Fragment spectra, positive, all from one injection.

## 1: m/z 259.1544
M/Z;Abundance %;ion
79.0545;7;C6H7+
81.0701;5;C6H9+
83.0857;7;C6H11+
93.0699;3;
97.1013;24;C7H13+
99.0441;8;C5H7O2+
107.0856;9;C8H11+
109.1012;4;
125.0962;22;C8H13O+
135.0805;4;C9H11O+
189.1122;3;
197.1173;9;C11H17O3+ (C2H6O2 lost)
215.1281;96;C11H19O4+ (C2H4O lost)
259.1542;100;C13H23O5+ precursor
Result: The ion is C13H23O5+. Estimated probability 0.91. tR 5.8 min.

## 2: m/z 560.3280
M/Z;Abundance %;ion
87.0443;4;C4H7O2+
89.0599;26;C4H9O2+
99.0442;28;C5H7O2+
101.0599;10;C5H9O2+
129.0547;10;C6H9O3+
133.0861;16;
159.0654;5;C7H11O4+
173.0811;100;C8H13O4+
177.1125;5;C8H17O4+
203.0914;3;
247.1180;4;C11H19O6+
Result: C24H50NO13+; most likely C24H46O13 as [M+NH4]+. No structure assigned. Estimated probability 1.00. tR 5.8 min.
Structure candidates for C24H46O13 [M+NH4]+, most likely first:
  COC(=O)CCCC(=O)OCCOCCOCCOCCOCCOCCOCCOCCOCCO (in silico): 0.08
  O=C(O)CCCCC(=O)OCCOCCOCCOCCOCCOCCOCCOCCOCCO: 0.05
  something else: 0.87

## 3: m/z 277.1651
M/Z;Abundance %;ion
83.0857;5;C6H11+
97.1012;19;C7H13+
107.0856;6;C8H11+
125.0962;20;C8H13O+
189.1122;8;C9H17O4+ (C4H8O2 lost)
197.1173;4;
215.1280;100;C11H19O4+ (C2H6O2 lost)
259.1542;76;C13H23O5+ (H2O lost)
Result: C13H25O6+; most likely C13H24O6 as [M+H]+. No structure assigned. Estimated probability 1.00. tR 5.8 min.
Structure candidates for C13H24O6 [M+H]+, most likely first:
  bis(2-hydroxyethyl) nonanedioate, O=C(CCCCCCCC(=O)OCCO)OCCO: 0.48
  9-[2-(2-hydroxyethoxy)ethoxy]-9-oxononanoic acid, O=C(O)CCCCCCCC(=O)OCCOCCO: 0.10
  something else: 0.42

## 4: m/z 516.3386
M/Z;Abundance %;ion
83.0857;30;C6H11+
87.0442;5;C4H7O2+
89.0598;48;C4H9O2+
93.0700;3;
99.0441;11;C5H7O2+
109.1013;6;C8H13+
111.0806;21;C7H11O+
129.0911;16;C7H13O2+
133.0860;31;
155.1068;100;C9H15O2+
173.1174;13;C9H17O3+
177.1123;8;C8H17O4+
217.1438;15;C11H21O4+
261.1701;8;C13H25O5+
305.1961;5;
349.2225;3;
481.3013;15;C23H45O10+ (H2O + NH3 lost)
Result: C23H50NO11+; most likely C23H46O11 as [M+NH4]+. No structure assigned. Estimated probability 0.96. tR 5.8 min.

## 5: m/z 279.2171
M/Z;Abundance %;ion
87.0442;5;C4H7O2+
89.0599;100;C4H9O2+
107.0703;9;C4H11O3+
107.0856;5;C8H11+
109.0650;5;C7H9O+
111.1169;25;C8H15+
119.0857;6;C9H11+
131.0856;5;C10H11+
133.0861;31;
133.1009;5;
145.0861;13;C7H13O3+
145.1013;7;C11H13+
151.0967;62;C6H15O4+
159.0807;6;
159.1170;7;
161.0963;5;
173.0961;8;
173.1325;5;
175.1120;6;
177.0912;7;
187.1118;7;
191.1059;5;
201.0909;5;
201.1276;5;
205.1225;5;
215.1069;8;
215.1437;5;
217.1347;15;
219.1010;8;
219.1372;6;
233.1167;10;
233.1532;7;
243.1384;5;
261.1124;9;
261.1562;17;
279.2152;14;C14H31O5+ precursor
Result: C14H31O5+; most likely C14H30O5 as [M+H]+. No structure assigned. Estimated probability 0.98. tR 5.8 min.

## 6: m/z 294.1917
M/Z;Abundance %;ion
97.1013;9;C7H13+
107.0856;3;
125.0962;13;C8H13O+
189.1122;8;C9H17O4+
215.1281;84;C11H19O4+ (C2H9NO2 lost)
259.1543;100;C13H23O5+ (H2O + NH3 lost)
Result: C13H28NO6+; most likely C13H24O6 as [M+NH4]+. No structure assigned. Estimated probability 1.00. tR 5.8 min.
Structure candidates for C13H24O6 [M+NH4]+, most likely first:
  bis(2-hydroxyethyl) nonanedioate, O=C(CCCCCCCC(=O)OCCO)OCCO: 0.43
  9-[2-(2-hydroxyethoxy)ethoxy]-9-oxononanoic acid, O=C(O)CCCCCCCC(=O)OCCOCCO: 0.18
  bis(2-hydroxyethyl) 2,2-di(propan-2-yl)propanedioate, CC(C)C(C(=O)OCCO)(C(=O)OCCO)C(C)C: 0.07
  something else: 0.32

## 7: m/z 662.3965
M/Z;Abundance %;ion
83.0858;9;C6H11+
87.0443;5;C4H7O2+
89.0599;61;C4H9O2+
95.0857;11;C7H11+
99.0442;6;C5H7O2+
111.0805;8;C7H11O+
123.0805;3;
133.0861;42;
141.0912;4;C8H13O2+
157.0863;6;C8H13O3+
159.1019;4;C8H15O3+
169.0863;4;C9H13O3+
175.0968;13;C8H15O4+
177.1125;11;C8H17O4+
183.1019;9;C10H15O3+
185.1175;43;C10H17O3+
187.0968;5;C9H15O4+
201.1124;61;C10H17O4+
213.1125;12;C11H17O4+
229.1440;6;C12H21O4+
231.1231;100;C11H19O5+
245.1388;19;C12H21O5+
257.1388;38;C13H21O5+
275.1493;64;C13H23O6+
289.1650;13;C14H25O6+
301.1652;6;C15H25O6+
333.1918;5;C16H29O7+
553.3215;3;
Result: C29H60NO15+; most likely C29H56O15 as [M+NH4]+. No structure assigned. Estimated probability 0.99. tR 5.9 min.

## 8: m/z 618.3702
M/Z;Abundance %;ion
79.0545;3;
87.0443;5;C4H7O2+
89.0599;40;C4H9O2+
97.0648;5;C6H9O+
99.0441;3;
125.0599;11;C7H9O2+
133.0861;27;
141.0909;4;
143.0704;11;C7H11O3+
169.0862;34;C9H13O3+
177.1125;8;C8H17O4+
187.0967;100;C9H15O4+
201.1121;8;C10H17O4+
213.1120;4;C11H17O4+
231.1230;32;C11H19O5+
275.1493;31;C13H23O6+
319.1758;15;C15H27O7+
363.2021;6;
407.2291;4;
451.2552;3;
583.3309;4;
Result: C27H56NO14+; most likely C27H52O14 as [M+NH4]+. No structure assigned. Estimated probability 0.96. tR 5.9 min.
Structure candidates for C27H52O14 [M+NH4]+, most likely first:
  O=C(O)CCCCCC(=O)OCCOCCOCCOCCOCCOCCOCCOCCOCCOCCO (in silico): 0.16
  something else: 0.84

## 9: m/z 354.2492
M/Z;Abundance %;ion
79.0543;5;C6H7+
81.0700;6;C6H9+
83.0856;6;C6H11+
89.0597;26;C4H9O2+
97.1011;34;C7H13+
99.0439;8;C5H7O2+
107.0854;10;C8H11+
125.0960;58;C8H13O+
133.0858;10;
143.1066;13;C8H15O2+
169.1222;100;C10H17O2+
177.1120;3;
187.1327;22;C10H19O3+
195.1225;3;
231.1590;23;
275.1854;3;
319.2114;47;C16H31O6+ (H2O + NH3 lost)
337.2219;5;C16H33O7+ (NH3 lost)
Result: C16H36NO7+; most likely C16H32O7 as [M+NH4]+. No structure assigned. Estimated probability 1.00. tR 5.9 min.

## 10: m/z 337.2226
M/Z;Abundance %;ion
79.0545;7;C6H7+
81.0701;9;C6H9+
83.0857;9;C6H11+
89.0599;31;C4H9O2+
97.1013;40;C7H13+
99.0441;12;C5H7O2+
107.0856;11;C8H11+
125.0962;60;C8H13O+
133.0860;10;
143.1068;10;C8H15O2+
169.1225;100;C10H17O2+
187.1330;21;C10H19O3+
231.1593;17;C12H23O4+
319.2121;16;C16H31O6+ (H2O lost)
Result: The ion is C16H33O7+. Estimated probability 1.00. tR 5.9 min.

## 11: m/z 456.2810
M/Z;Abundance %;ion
83.0858;6;C6H11+
89.0599;6;C4H9O2+
111.0806;3;
133.0861;3;
183.1019;5;C10H15O3+
201.1124;100;C10H17O4+
245.1387;13;C12H21O5+
289.1649;11;
333.1916;5;
421.2434;10;C20H37O9+ (H2O + NH3 lost)
Result: C20H42NO10+; most likely C20H38O10 as [M+NH4]+. No structure assigned. Estimated probability 0.99. tR 5.9 min.
Structure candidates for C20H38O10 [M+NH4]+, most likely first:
  O=C(O)CCCCCCC(=O)OCCOCCOCCOCCOCCOCCO (in silico): 0.18
  something else: 0.82

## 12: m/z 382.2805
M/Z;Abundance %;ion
81.0700;6;C6H9+
89.0598;21;C4H9O2+
97.1013;14;C7H13+
99.0441;7;C5H7O2+
100.0520;5;
107.0856;8;C8H11+
117.0547;15;C5H9O3+
119.0854;5;C9H11+
125.0962;33;C8H13O+
133.0860;10;
133.1012;7;
135.0805;5;C9H11O+
143.1068;11;C8H15O2+
169.0864;9;C9H13O3+
169.1225;75;C10H17O2+
182.1542;42;C11H20NO+
187.0968;42;C9H15O4+
187.1331;18;C10H19O3+
223.1163;6;
231.1593;23;
255.1381;7;
259.1332;5;
273.1488;5;
283.1331;6;
287.1281;6;
301.1439;13;
319.1538;13;
319.2121;100;C16H31O6+ (C2H9NO lost)
329.1388;11;
329.1752;5;
337.2227;20;C16H33O7+ (C2H7N lost)
346.1706;6;
347.1494;21;
347.1859;6;
364.1815;9;
365.1599;21;
Result: The ion is C18H40NO7+. Estimated probability 0.91. tR 5.9 min.

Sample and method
Source given for the study: environmental samples
Instrument: Q Exactive
Preparation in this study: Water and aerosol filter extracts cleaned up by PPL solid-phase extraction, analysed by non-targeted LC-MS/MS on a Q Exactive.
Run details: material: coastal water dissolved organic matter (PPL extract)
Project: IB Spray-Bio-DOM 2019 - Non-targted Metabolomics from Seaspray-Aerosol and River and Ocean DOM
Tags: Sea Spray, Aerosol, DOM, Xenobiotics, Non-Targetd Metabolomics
